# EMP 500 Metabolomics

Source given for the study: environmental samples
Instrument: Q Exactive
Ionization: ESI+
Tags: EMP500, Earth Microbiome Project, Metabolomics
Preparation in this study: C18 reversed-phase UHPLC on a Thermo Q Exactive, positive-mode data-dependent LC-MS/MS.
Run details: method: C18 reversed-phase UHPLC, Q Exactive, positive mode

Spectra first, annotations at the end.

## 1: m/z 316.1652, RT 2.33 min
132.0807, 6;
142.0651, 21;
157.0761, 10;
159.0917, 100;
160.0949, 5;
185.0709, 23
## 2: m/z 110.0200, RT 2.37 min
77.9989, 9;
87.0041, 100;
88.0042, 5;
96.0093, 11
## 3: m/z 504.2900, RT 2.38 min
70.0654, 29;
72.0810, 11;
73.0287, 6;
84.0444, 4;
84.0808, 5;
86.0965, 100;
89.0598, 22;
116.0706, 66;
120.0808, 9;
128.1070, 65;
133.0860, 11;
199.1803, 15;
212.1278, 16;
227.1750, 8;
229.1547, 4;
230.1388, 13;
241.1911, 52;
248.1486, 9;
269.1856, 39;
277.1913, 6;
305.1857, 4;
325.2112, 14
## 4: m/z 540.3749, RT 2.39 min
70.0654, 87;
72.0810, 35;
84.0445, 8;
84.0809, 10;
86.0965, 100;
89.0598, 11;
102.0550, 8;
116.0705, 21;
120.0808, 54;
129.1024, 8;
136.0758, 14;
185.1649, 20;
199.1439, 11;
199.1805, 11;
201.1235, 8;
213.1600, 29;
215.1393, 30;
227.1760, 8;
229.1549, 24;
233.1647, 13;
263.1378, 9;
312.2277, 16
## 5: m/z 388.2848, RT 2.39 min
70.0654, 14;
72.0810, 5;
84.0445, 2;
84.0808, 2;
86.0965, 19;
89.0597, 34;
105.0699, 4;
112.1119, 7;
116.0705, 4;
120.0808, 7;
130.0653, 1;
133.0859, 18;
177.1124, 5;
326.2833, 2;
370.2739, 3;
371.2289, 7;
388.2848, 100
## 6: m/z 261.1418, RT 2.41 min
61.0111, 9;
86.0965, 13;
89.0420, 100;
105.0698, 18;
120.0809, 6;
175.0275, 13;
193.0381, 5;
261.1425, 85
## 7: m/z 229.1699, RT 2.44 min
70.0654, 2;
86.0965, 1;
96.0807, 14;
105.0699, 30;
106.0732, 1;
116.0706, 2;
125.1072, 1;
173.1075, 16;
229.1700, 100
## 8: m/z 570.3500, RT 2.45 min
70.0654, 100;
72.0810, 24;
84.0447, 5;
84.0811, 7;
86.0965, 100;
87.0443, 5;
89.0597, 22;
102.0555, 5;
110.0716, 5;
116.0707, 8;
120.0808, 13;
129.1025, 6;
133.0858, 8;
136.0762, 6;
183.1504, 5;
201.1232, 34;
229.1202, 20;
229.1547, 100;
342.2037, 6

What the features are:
1 (316.1652): Best ion formula, uncertain: C17H22N3O3+.
Annotated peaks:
  132.0807 = C9H10N+
  142.0651 = C10H8N+
  157.0761 = C10H9N2+
  159.0917 = C10H11N2+
  185.0709 = C11H9N2O+
2 (110.0200): Unknown.
3 (504.2900): Ion C23H42N3O9+, likely [M+H]+ of C23H41N3O9; structure open. Class: Carboxylic acids and derivatives.
Annotated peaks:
  70.0654 = C4H8N+
  72.0810 = C4H10N+
  73.0287 = C3H5O2+
  84.0444 = C4H6NO+
  84.0808 = C5H10N+
  86.0965 = C5H12N+
  89.0598 = C4H9O2+
  116.0706 = C5H10NO2+
  120.0808 = C8H10N+
  128.1070 = C7H14NO+
  133.0860 = C6H13O3+
  199.1803 = C11H23N2O+
  212.1278 = C11H18NO3+
  227.1750 = C12H23N2O2+
  229.1547 = C11H21N2O3+
  230.1388 = C11H20NO4+
  241.1911 = C13H25N2O2+
  248.1486 = C11H22NO5+
  269.1856 = C14H25N2O3+
  277.1913 = C16H25N2O2+
  325.2112 = C17H29N2O4+
4 (540.3749): Ion C27H50N5O6+, likely [M+H]+ of C27H49N5O6; structure open.
Annotated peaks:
  70.0654 = C4H8N+
  72.0810 = C4H10N+
  84.0445 = C4H6NO+
  84.0809 = C5H10N+
  86.0965 = C5H12N+
  102.0550 = C4H8NO2+
  116.0705 = C5H10NO2+
  120.0808 = C8H10N+
  129.1024 = C6H13N2O+
  136.0758 = C8H10NO+
  185.1649 = C10H21N2O+
  199.1439 = C10H19N2O2+
  199.1805 = C11H23N2O+
  201.1235 = C9H17N2O3+
  213.1600 = C11H21N2O2+
  215.1393 = C10H19N2O3+
  227.1760 = C12H23N2O2+
  229.1549 = C11H21N2O3+
  233.1647 = C14H21N2O+
  312.2277 = C16H30N3O3+
5 (388.2848): The ion is C24H38NO3+.
Annotated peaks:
  70.0654 = C4H8N+
  72.0810 = C4H10N+
  84.0445 = C4H6NO+
  84.0808 = C5H10N+
  86.0965 = C5H12N+
  105.0699 = C8H9+
  112.1119 = C7H14N+
  116.0705 = C5H10NO2+
  120.0808 = C8H10N+
  130.0653 = C9H8N+
  326.2833 = C23H36N+ (CH2O3 lost)
  370.2739 = C24H36NO2+ (H2O lost)
  388.2848 = C24H38NO3+ precursor
6 (261.1418): Ion C15H21N2S+, likely [M+H]+ of C15H20N2S; structure open.
Annotated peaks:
  61.0111 = C2H5S+
  86.0965 = C5H12N+
  89.0420 = C4H9S+
  105.0698 = C8H9+
  120.0809 = C8H10N+
  261.1425 = C15H21N2S+ precursor
7 (229.1699): The ion is C15H21N2+.
Annotated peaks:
  70.0654 = C4H8N+
  86.0965 = C5H12N+
  96.0807 = C6H10N+
  105.0699 = C8H9+
  125.1072 = C7H13N2+
  173.1075 = C11H13N2+ (C4H8 lost)
  229.1700 = C15H21N2+ precursor
Candidates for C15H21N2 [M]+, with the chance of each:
  1-butyl-3-(2-phenylethyl)imidazol-1-ium, CCCC[n+]1ccn(CCc2ccccc2)c1 35%
  none of these 65%
8 (570.3500): Ion C27H48N5O8+, likely [M+H]+ of C27H47N5O8; structure open. Class: Polypeptides.
Annotated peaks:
  70.0654 = C4H8N+
  72.0810 = C4H10N+
  84.0447 = C4H6NO+
  84.0811 = C5H10N+
  86.0965 = C5H12N+
  87.0443 = C4H7O2+
  102.0555 = C4H8NO2+
  110.0716 = C5H8N3+
  116.0707 = C5H10NO2+
  120.0808 = C8H10N+
  129.1025 = C6H13N2O+
  136.0762 = C8H10NO+
  201.1232 = C9H17N2O3+
  229.1202 = C13H15N3O+•
  229.1547 = C11H21N2O3+
